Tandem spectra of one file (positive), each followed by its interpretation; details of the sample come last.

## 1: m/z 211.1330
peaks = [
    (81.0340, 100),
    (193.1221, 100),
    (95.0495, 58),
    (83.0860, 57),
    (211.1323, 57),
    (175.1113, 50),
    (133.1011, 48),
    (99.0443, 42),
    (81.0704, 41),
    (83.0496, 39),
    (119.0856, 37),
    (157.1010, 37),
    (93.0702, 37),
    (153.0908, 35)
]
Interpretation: Ion C12H19O3+, likely [M+H]+ of C12H18O3; structure open. Estimated probability 0.89. Eluted at 4.2 min.
Chance of each structure for C12H18O3 [M+H]+: 0.11 2-furan-octanoic acid, O=C(O)CCCCCCCc1ccco1 | 0.89 other
Assigned peaks: 81.0340 C5H5O+ | 81.0704 C6H9+ | 83.0496 C5H7O+ | 83.0860 C6H11+ | 93.0702 C7H9+ | 95.0495 C6H7O+ | 99.0443 C5H7O2+ | 119.0856 C9H11+ loss of C3H8O3 | 153.0908 C9H13O2+ loss of C3H6O | 157.1010 C12H13+ loss of 3 H2O | 175.1113 C12H15O+ loss of 2 H2O | 193.1221 C12H17O2+ loss of H2O | 211.1323 precursor

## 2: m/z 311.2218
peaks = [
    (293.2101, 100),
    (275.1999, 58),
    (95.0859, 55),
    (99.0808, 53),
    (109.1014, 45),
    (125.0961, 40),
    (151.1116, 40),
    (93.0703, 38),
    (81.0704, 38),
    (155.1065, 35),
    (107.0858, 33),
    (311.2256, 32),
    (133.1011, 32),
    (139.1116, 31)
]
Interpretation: Composition C18H31O4+; not identified further. Estimated probability 1.00. Eluted at 4.2 min.
Assigned peaks: 81.0704 C6H9+ | 93.0703 C7H9+ | 95.0859 C7H11+ | 99.0808 C6H11O+ | 107.0858 C8H11+ | 109.1014 C8H13+ | 125.0961 C8H13O+ | 139.1116 C9H15O+ | 151.1116 C10H15O+ | 155.1065 C9H15O2+ | 275.1999 C18H27O2+ loss of 2 H2O | 293.2101 C18H29O3+ loss of H2O

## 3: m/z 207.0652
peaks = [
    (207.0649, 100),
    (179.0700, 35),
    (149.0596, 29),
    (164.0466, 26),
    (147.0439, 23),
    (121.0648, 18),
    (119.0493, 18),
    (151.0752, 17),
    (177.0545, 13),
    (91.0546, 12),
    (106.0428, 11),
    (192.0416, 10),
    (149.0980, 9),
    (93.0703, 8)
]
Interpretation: Composition C11H11O4+; not identified further. Estimated probability 1.00. Eluted at 4.2 min.
Assigned peaks: 91.0546 C7H7+ | 93.0703 C7H9+ | 119.0493 C8H7O+ loss of C3H4O3 | 121.0648 C8H9O+ loss of C3H2O3 | 147.0439 C9H7O2+ loss of C2H4O2 | 149.0596 C9H9O2+ loss of C2H2O2 | 151.0752 C9H11O2+ loss of C2O2 | 164.0466 C9H8O3+• | 177.0545 C10H9O3+ loss of CH2O | 179.0700 C10H11O3+ loss of CO | 192.0416 C10H8O4+• | 207.0649 precursor

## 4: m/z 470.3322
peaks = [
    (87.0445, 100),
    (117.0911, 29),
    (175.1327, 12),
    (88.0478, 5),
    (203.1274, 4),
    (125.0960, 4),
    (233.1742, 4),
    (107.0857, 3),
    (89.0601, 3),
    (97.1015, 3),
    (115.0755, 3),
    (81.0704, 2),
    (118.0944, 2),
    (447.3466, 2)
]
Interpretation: Ion C22H48NO9+, likely [M+NH4]+ of C22H44O9; structure open. Class: Organooxygen compounds. Estimated probability 0.93. Eluted at 4.3 min.
Assigned peaks: 87.0445 C4H7O2+ | 117.0911 C6H13O2+ | 125.0960 C8H13O+ | 175.1327 C9H19O3+ | 203.1274 C10H19O4+

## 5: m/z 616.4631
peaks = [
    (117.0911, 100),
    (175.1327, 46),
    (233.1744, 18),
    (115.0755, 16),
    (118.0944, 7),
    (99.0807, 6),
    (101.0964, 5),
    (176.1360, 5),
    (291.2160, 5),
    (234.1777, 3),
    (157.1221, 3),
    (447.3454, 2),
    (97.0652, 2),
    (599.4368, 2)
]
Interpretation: [M+NH4]+ of C30H62O11: PPG (10), CC(O)COC(C)COC(C)COC(C)COC(C)COC(C)COC(C)COC(C)COC(C)COC(C)CO, or an isomer much like it. Class: Organooxygen compounds. Estimated probability 0.95. Eluted at 4.5 min.
Chance of each structure for C30H62O11 [M+NH4]+: 0.48 PPG (10), CC(O)COC(C)COC(C)COC(C)COC(C)COC(C)COC(C)COC(C)COC(C)COC(C)CO | 0.10 CC(O)COC(C)COC(C)COC(C)COC(C)COCC(C)OCC(C)OCC(C)OCC(C)OCC(C)O | 0.42 other
Assigned peaks: 99.0807 C6H11O+ | 101.0964 C6H13O+ | 115.0755 C6H11O2+ | 117.0911 C6H13O2+ | 175.1327 C9H19O3+ | 233.1744 C12H25O4+ | 291.2160 C15H31O5+

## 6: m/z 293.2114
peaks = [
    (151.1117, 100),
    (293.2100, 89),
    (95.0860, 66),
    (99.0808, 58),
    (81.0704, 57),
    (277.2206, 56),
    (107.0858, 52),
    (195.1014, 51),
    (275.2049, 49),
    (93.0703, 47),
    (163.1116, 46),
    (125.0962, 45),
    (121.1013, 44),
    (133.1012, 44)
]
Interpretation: Composition C18H29O3+; not identified further. Estimated probability 1.00. Eluted at 4.7 min.
Assigned peaks: 81.0704 C6H9+ | 93.0703 C7H9+ | 95.0860 C7H11+ | 99.0808 C6H11O+ | 107.0858 C8H11+ | 121.1013 C9H13+ | 125.0962 C8H13O+ | 151.1117 C10H15O+ | 163.1116 C11H15O+ | 195.1014 C11H15O3+ loss of C7H14 | 293.2100 precursor

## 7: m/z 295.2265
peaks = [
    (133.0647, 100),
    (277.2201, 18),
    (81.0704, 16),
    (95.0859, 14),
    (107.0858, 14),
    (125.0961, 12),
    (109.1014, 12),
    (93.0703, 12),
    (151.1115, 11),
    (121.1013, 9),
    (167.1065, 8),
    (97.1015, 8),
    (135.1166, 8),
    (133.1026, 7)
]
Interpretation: Ion C18H31O3+, likely [M+H]+ of C18H30O3; structure open. Estimated probability 0.92. Eluted at 4.8 min.
Assigned peaks: 81.0704 C6H9+ | 93.0703 C7H9+ | 95.0859 C7H11+ | 97.1015 C7H13+ | 107.0858 C8H11+ | 109.1014 C8H13+ | 121.1013 C9H13+ | 125.0961 C8H13O+ | 133.0647 C9H9O+ | 135.1166 C10H15+ | 151.1115 C10H15O+ | 167.1065 C10H15O2+

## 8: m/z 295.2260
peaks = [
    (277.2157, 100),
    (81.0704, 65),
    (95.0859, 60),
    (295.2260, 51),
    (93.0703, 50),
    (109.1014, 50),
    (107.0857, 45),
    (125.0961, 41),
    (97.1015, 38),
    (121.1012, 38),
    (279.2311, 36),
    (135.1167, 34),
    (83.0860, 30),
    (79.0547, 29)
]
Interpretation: Composition C18H31O3+; not identified further. Estimated probability 1.00. Eluted at 4.9 min.
Assigned peaks: 79.0547 C6H7+ | 81.0704 C6H9+ | 83.0860 C6H11+ | 93.0703 C7H9+ | 95.0859 C7H11+ | 97.1015 C7H13+ | 107.0857 C8H11+ | 109.1014 C8H13+ | 121.1012 C9H13+ | 125.0961 C8H13O+ | 135.1167 C10H15+ | 277.2157 C18H29O2+ loss of H2O | 295.2260 precursor

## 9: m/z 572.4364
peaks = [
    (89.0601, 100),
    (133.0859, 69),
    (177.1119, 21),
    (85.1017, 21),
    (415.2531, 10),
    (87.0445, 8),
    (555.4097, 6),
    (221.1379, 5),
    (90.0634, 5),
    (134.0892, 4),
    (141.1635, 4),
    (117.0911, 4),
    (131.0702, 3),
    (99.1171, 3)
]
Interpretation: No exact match. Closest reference: Polidocanol, CCCCCCCCCCCCOCCOCCOCCOCCOCCOCCOCCOCCOCCO ([M+NH4]+ 600.4681), shifted by -28.0313 (-C2H4). (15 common, 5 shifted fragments) So [M+NH4]+ of C28H58O10. Most simply C2H4 fewer (chain two carbons shorter), position undetermined. Treat the relationship as a lead only. Eluted at 5.2 min.
Assigned peaks: 85.1017 C6H13+ | 87.0445 C4H7O2+ | 89.0601 C4H9O2+ | 99.1171 C7H15+ | 117.0911 C6H13O2+ | 131.0702 C6H11O3+ | 141.1635 C10H21+ | 221.1379 C10H21O5+ | 415.2531 C18H39O10+ | 555.4097 C28H59O10+ loss of NH3

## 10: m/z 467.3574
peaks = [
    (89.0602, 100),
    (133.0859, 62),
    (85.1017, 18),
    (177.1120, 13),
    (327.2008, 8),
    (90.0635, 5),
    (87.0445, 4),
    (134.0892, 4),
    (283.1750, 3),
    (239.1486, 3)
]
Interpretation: Ion C24H51O8+, likely [M+H]+ of C24H50O8; structure open. Class: Organooxygen compounds. Estimated probability 0.99. Eluted at 5.2 min.
Chance of each structure for C24H50O8 [M+H]+: 0.47 CCCCCCCCCCOCCOCCOCCOCCOCCOCCOCCO | 0.53 other
Assigned peaks: 85.1017 C6H13+ | 87.0445 C4H7O2+ | 89.0602 C4H9O2+ | 327.2008 C14H31O8+

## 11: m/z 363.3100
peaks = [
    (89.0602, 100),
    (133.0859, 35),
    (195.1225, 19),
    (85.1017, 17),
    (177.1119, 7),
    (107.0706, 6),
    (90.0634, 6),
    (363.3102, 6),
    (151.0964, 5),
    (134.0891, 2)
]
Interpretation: Composition C20H43O5+; not identified further. Class: Organooxygen compounds. Estimated probability 1.00. Eluted at 5.3 min.
Assigned peaks: 85.1017 C6H13+ | 107.0706 C4H11O3+ | 151.0964 C6H15O4+ | 195.1225 C8H19O5+ | 363.3102 precursor

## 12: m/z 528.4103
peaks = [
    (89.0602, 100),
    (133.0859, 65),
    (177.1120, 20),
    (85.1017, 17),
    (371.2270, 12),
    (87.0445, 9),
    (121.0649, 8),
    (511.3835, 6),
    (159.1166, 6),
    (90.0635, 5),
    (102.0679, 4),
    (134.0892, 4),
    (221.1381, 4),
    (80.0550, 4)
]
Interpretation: Ion C26H58NO9+, likely [M+NH4]+ of C26H54O9; structure open. Class: Organooxygen compounds. Estimated probability 0.93. Eluted at 5.3 min.
Chance of each structure for C26H54O9 [M+NH4]+: 0.47 CCCCCCCCCCOCCOCCOCCOCCOCCOCCOCCOCCO | 0.08 CC(C)CCCCCCCOCCOCCOCCOCCOCCOCCOCCOCCO | 0.04 CCCCCC(CCC)COCCOCCOCCOCCOCCOCCOCCOCCO | 0.41 other
Assigned peaks: 85.1017 C6H13+ | 87.0445 C4H7O2+ | 89.0602 C4H9O2+ | 121.0649 C8H9O+ | 159.1166 C12H15+ | 371.2270 C16H35O9+ | 511.3835 C26H55O9+ loss of NH3

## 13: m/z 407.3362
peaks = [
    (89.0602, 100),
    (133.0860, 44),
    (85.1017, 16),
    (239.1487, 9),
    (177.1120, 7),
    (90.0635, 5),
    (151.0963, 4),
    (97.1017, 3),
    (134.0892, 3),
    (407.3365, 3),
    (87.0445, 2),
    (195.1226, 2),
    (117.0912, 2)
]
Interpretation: Level 3: C22H46O6 | [M+H]+ | Laureth-5 or isomer | CCCCCCCCCCCCOCCOCCOCCOCCOCCO Chain isomers are possible. (Organic oxygen compounds > Organooxygen compounds). Eluted at 5.3 min.
Assigned peaks: 85.1017 C6H13+ | 97.1017 C7H13+ | 117.0912 C6H13O2+ | 151.0963 C6H15O4+ | 195.1226 C8H19O5+ | 239.1487 C10H23O6+ | 407.3365 precursor

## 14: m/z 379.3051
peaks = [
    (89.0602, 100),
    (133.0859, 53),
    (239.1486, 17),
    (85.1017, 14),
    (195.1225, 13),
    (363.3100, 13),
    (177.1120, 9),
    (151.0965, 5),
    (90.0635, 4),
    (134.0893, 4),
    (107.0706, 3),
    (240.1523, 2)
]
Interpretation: Ion C20H43O6+, likely [M+H]+ of C20H42O6; structure open. Class: Organooxygen compounds. Estimated probability 0.98. Eluted at 5.3 min.
Chance of each structure for C20H42O6 [M+H]+: 0.43 2-[2-[2-[2-(2-decoxyethoxy)ethoxy]ethoxy]ethoxy]ethanol, CCCCCCCCCCOCCOCCOCCOCCOCCO | 0.17 CCCCCCCCC(C)OCCOCCOCCOCCOCCO | 0.04 CCCCCCC(C)CCOCCOCCOCCOCCOCCO | 0.36 other
Assigned peaks: 85.1017 C6H13+ | 89.0602 C4H9O2+ | 151.0965 C6H15O4+ | 195.1225 C8H19O5+ | 239.1486 C10H23O6+

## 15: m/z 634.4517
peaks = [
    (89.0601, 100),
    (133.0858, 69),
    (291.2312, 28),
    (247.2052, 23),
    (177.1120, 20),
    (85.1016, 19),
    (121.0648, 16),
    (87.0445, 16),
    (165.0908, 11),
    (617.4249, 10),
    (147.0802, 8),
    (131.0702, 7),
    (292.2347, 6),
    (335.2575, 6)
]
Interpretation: C33H60O10, seen as [M+NH4]+. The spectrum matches Nonoxynol-9, O(CCOCCOCCOCCO)CCOCCOCCOCCOCCOc1ccc(CCCCCCCCC)cc1 (MSI level 2). Regioisomers cannot be ruled out by MS2. Eluted at 5.4 min.
Assigned peaks: 85.1016 C6H13+ (*CCCCCC) | 87.0445 C4H7O2+ | 89.0601 C4H9O2+ (*CCOCCO) | 121.0648 C8H9O+ | 131.0702 C6H11O3+ | 147.0802 C10H11O+ | 165.0908 C10H13O2+ | 247.2052 C17H27O+ (*CCOc1ccc(CCCCCCCCC)cc1) | 291.2312 C19H31O2+ (*CCOCCOc1ccc(CCCCCCCCC)cc1) | 335.2575 C21H35O3+ (*CCOCCOCCOc1ccc(CCCCCCCCC)cc1) | 617.4249 C33H61O10+ loss of NH3

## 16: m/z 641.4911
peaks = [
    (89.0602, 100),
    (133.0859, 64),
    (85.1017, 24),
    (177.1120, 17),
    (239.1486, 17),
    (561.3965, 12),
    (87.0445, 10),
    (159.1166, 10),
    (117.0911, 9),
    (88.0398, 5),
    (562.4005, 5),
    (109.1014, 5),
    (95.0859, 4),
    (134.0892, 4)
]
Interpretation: Composition C32H69N2O10+; not identified further. Another ion of the same compound would help confirm this. Estimated probability 0.91. Eluted at 5.5 min.
Assigned peaks: 85.1017 C6H13+ | 87.0445 C4H7O2+ | 88.0398 C3H6NO2+ | 89.0602 C4H9O2+ | 95.0859 C7H11+ | 109.1014 C8H13+ | 117.0911 C6H13O2+ | 159.1166 C12H15+ | 239.1486 C10H23O6+

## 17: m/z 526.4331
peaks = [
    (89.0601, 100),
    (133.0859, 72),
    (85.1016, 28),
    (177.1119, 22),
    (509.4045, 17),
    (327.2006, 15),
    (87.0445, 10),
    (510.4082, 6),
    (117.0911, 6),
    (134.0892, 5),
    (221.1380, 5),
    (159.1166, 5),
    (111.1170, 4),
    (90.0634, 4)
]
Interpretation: Ion C27H60NO8+, likely [M+NH4]+ of C27H56O8; structure open. Class: Organooxygen compounds. Estimated probability 0.95. Eluted at 5.5 min.
Chance of each structure for C27H56O8 [M+NH4]+: 0.19 CCCCCCCCCCCCCOCCOCCOCCOCCOCCOCCOCCO | 0.10 CCCCCCCCCCCC(C)OCCOCCOCCOCCOCCOCCOCCO (in silico) | 0.71 other
Assigned peaks: 85.1016 C6H13+ | 87.0445 C4H7O2+ | 111.1170 C8H15+ | 117.0911 C6H13O2+ | 159.1166 C12H15+ | 327.2006 C14H31O8+ | 509.4045 C27H57O8+ loss of NH3

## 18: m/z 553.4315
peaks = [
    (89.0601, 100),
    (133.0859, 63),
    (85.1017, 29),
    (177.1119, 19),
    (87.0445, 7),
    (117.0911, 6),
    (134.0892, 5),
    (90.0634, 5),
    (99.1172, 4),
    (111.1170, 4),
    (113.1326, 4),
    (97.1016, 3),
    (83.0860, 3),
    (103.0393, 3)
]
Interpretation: Composition C29H61O9+; not identified further. Class: Organooxygen compounds. Estimated probability 0.98. Eluted at 5.5 min.
Assigned peaks: 85.1017 C6H13+ | 87.0445 C4H7O2+ | 89.0601 C4H9O2+ | 99.1172 C7H15+ | 111.1170 C8H15+ | 117.0911 C6H13O2+

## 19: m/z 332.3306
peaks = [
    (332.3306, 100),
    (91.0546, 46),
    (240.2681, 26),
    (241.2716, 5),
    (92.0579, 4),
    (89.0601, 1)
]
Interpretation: [M]+ of C23H42N: Benzyl-dimethyl-tetradecylammonium, CCCCCCCCCCCCCC[N+](C)(C)Cc1ccccc1, or an isomer much like it. Class: Benzene and substituted derivatives. Estimated probability 0.94. Eluted at 5.5 min.
Chance of each structure for C23H42N [M]+: 0.94 Benzyl-dimethyl-tetradecylammonium, CCCCCCCCCCCCCC[N+](C)(C)Cc1ccccc1 | 0.06 other
Assigned peaks: 91.0546 C7H7+ | 240.2681 C16H34N+ loss of C7H8 | 332.3306 precursor

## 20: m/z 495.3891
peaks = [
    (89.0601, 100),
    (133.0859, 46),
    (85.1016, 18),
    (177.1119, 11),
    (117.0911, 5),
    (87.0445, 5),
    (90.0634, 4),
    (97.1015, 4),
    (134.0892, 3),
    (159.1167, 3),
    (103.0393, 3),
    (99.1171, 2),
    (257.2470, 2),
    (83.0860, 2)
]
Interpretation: Composition C26H55O8+; not identified further. Class: Organooxygen compounds. Estimated probability 1.00. Eluted at 5.5 min.
Assigned peaks: 85.1016 C6H13+ | 87.0445 C4H7O2+ | 89.0601 C4H9O2+ | 97.1015 C7H13+ | 117.0911 C6H13O2+

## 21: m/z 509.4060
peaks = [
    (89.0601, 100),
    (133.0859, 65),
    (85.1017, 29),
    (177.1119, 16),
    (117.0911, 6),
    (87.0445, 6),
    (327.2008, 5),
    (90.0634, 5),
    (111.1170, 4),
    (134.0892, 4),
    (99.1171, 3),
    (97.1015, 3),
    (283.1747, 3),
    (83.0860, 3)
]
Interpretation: Ion C27H57O8+, likely [M+H]+ of C27H56O8; structure open. Estimated probability 0.99. Eluted at 5.5 min.
Chance of each structure for C27H56O8 [M+H]+: 0.13 CCCCCCCCCCCCCOCCOCCOCCOCCOCCOCCOCCO | 0.09 CC(C)CCCCCCCCCCOCCOCCOCCOCCOCCOCCOCCO | 0.78 other
Assigned peaks: 85.1017 C6H13+ | 87.0445 C4H7O2+ | 111.1170 C8H15+ | 117.0911 C6H13O2+ | 327.2008 C14H31O8+

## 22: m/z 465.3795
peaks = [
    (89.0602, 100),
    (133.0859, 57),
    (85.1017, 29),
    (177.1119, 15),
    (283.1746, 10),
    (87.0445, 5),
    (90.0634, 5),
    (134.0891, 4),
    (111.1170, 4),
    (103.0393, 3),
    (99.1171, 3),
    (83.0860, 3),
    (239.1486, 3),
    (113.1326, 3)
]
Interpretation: Ion C25H53O7+, likely [M+H]+ of C25H52O7; structure open. Estimated probability 0.99. Eluted at 5.5 min.
Chance of each structure for C25H52O7 [M+H]+: 0.30 CCCCCCCCCCCCCOCCOCCOCCOCCOCCOCCO | 0.05 CC(C)CCCCCCCCCCOCCOCCOCCOCCOCCOCCO | 0.65 other
Assigned peaks: 85.1017 C6H13+ | 87.0445 C4H7O2+ | 283.1746 C12H27O7+

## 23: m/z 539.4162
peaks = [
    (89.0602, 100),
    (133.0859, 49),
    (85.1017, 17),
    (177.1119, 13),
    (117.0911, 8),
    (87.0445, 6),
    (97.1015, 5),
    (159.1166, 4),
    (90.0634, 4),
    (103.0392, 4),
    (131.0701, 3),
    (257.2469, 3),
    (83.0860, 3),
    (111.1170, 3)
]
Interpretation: Composition C28H59O9+; not identified further. Class: Organooxygen compounds. Estimated probability 0.95. Eluted at 5.5 min.
Assigned peaks: 85.1017 C6H13+ | 87.0445 C4H7O2+ | 89.0602 C4H9O2+ | 97.1015 C7H13+ | 117.0911 C6H13O2+ | 159.1166 C12H15+

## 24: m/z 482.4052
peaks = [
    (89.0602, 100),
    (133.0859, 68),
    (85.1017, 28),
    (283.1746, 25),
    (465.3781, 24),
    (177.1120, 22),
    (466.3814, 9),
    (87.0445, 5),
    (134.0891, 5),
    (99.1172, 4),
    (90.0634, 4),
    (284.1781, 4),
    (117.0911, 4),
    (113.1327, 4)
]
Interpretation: Ion C25H56NO7+, likely [M+NH4]+ of C25H52O7; structure open. Estimated probability 0.99. Eluted at 5.5 min.
Chance of each structure for C25H52O7 [M+NH4]+: 0.30 CCCCCCCCCCCCCOCCOCCOCCOCCOCCOCCO | 0.09 CC(C)CCCCCCCCCCOCCOCCOCCOCCOCCOCCO | 0.61 other
Assigned peaks: 85.1017 C6H13+ | 87.0445 C4H7O2+ | 99.1172 C7H15+ | 283.1746 C12H27O7+ | 465.3781 C25H53O7+ loss of NH3

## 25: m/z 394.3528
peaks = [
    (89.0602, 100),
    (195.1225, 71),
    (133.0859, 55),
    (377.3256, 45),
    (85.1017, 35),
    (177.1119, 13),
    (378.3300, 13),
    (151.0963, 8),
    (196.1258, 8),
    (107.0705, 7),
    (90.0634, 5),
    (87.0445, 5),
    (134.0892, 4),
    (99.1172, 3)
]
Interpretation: Ion C21H48NO5+, likely [M+NH4]+ of C21H44O5; structure open. Class: Organooxygen compounds. Estimated probability 0.96. Eluted at 5.6 min.
Chance of each structure for C21H44O5 [M+NH4]+: 0.30 2-[2-[2-(2-tridecoxyethoxy)ethoxy]ethoxy]ethanol, CCCCCCCCCCCCCOCCOCCOCCOCCO | 0.05 2-[2-[2-[2-(11-methyldodecoxy)ethoxy]ethoxy]ethoxy]ethanol, CC(C)CCCCCCCCCCOCCOCCOCCOCCO | 0.65 other
Assigned peaks: 85.1017 C6H13+ | 87.0445 C4H7O2+ | 107.0705 C4H11O3+ | 151.0963 C6H15O4+ | 195.1225 C8H19O5+ | 377.3256 C21H45O5+ loss of NH3

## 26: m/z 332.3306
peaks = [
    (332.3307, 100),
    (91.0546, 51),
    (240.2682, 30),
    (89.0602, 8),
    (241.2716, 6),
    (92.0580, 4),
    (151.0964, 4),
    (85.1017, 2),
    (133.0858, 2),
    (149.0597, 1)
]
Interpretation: [M]+ of C23H42N: Benzyl-dimethyl-tetradecylammonium, CCCCCCCCCCCCCC[N+](C)(C)Cc1ccccc1, or an isomer much like it. Class: Benzene and substituted derivatives. Estimated probability 0.94. Eluted at 5.6 min.
Chance of each structure for C23H42N [M]+: 0.94 Benzyl-dimethyl-tetradecylammonium, CCCCCCCCCCCCCC[N+](C)(C)Cc1ccccc1 | 0.06 other
Assigned peaks: 85.1017 C6H13+ | 91.0546 C7H7+ | 240.2682 C16H34N+ loss of C7H8 | 332.3307 precursor

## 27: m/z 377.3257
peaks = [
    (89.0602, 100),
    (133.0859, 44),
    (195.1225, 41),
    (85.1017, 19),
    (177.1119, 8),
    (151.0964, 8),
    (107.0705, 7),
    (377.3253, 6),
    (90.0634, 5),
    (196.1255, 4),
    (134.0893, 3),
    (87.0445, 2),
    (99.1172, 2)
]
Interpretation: Composition C21H45O5+; not identified further. Estimated probability 1.00. Eluted at 5.7 min.
Assigned peaks: 85.1017 C6H13+ | 107.0705 C4H11O3+ | 151.0964 C6H15O4+ | 195.1225 C8H19O5+ | 377.3253 precursor

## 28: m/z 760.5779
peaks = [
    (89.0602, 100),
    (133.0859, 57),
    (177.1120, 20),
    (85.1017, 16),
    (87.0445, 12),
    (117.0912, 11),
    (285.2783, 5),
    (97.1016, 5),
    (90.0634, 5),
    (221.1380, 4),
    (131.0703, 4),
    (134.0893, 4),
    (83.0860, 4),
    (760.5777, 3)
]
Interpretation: Ion C38H82NO13+, likely [M+NH4]+ of C38H78O13; structure open. Estimated probability 0.97. Eluted at 5.7 min.
Chance of each structure for C38H78O13 [M+NH4]+: 0.30 CCCCCCCCCCCCCCOCCOCCOCCOCCOCCOCCOCCOCCOCCOCCOCCOCCO | 0.70 other
Assigned peaks: 85.1017 C6H13+ | 87.0445 C4H7O2+ | 89.0602 C4H9O2+ | 97.1016 C7H13+ | 117.0912 C6H13O2+ | 221.1380 C10H21O5+ | 285.2783 C18H37O2+ | 760.5777 precursor

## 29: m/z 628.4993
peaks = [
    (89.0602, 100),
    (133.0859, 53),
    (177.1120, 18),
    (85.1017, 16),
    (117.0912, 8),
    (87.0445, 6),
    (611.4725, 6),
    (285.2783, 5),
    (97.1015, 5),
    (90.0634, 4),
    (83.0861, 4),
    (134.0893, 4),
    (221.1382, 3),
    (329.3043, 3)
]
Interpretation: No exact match. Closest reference: Polidocanol, CCCCCCCCCCCCOCCOCCOCCOCCOCCOCCOCCOCCOCCO ([M+NH4]+ 600.4681), shifted by +28.0313 (+C2H4). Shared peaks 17, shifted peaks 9. Formula C32H66O10, [M+NH4]+. Most simply C2H4 more (chain two carbons longer, or two methyls), position undetermined. The scaffold is a hypothesis. Eluted at 5.8 min.
Assigned peaks: 83.0861 C6H11+ | 85.1017 C6H13+ | 87.0445 C4H7O2+ | 89.0602 C4H9O2+ | 97.1015 C7H13+ | 117.0912 C6H13O2+ | 221.1382 C10H21O5+ | 285.2783 C18H37O2+ | 329.3043 C20H41O3+ | 611.4725 C32H67O10+ loss of NH3

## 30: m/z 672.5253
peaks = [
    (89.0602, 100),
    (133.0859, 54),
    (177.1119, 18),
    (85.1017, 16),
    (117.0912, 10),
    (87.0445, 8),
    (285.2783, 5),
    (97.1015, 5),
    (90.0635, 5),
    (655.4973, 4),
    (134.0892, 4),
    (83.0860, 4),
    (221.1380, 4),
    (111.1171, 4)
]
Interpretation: Ion C34H74NO11+, likely [M+NH4]+ of C34H70O11; structure open. Estimated probability 0.98. Eluted at 5.8 min.
Chance of each structure for C34H70O11 [M+NH4]+: 0.50 CCCCCCCCCCCCCCOCCOCCOCCOCCOCCOCCOCCOCCOCCOCCO | 0.50 other
Assigned peaks: 83.0860 C6H11+ | 85.1017 C6H13+ | 87.0445 C4H7O2+ | 89.0602 C4H9O2+ | 97.1015 C7H13+ | 117.0912 C6H13O2+ | 285.2783 C18H37O2+ | 655.4973 C34H71O11+ loss of NH3

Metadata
Source given for the study: drinking fountain
Mass spectrometer: Q Exactive
Preparation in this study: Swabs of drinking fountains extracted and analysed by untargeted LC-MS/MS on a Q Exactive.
Material: drinking fountain swab
Setting: public drinking fountain
Title: Wide MS Course Human Habitat Group 5
MassIVE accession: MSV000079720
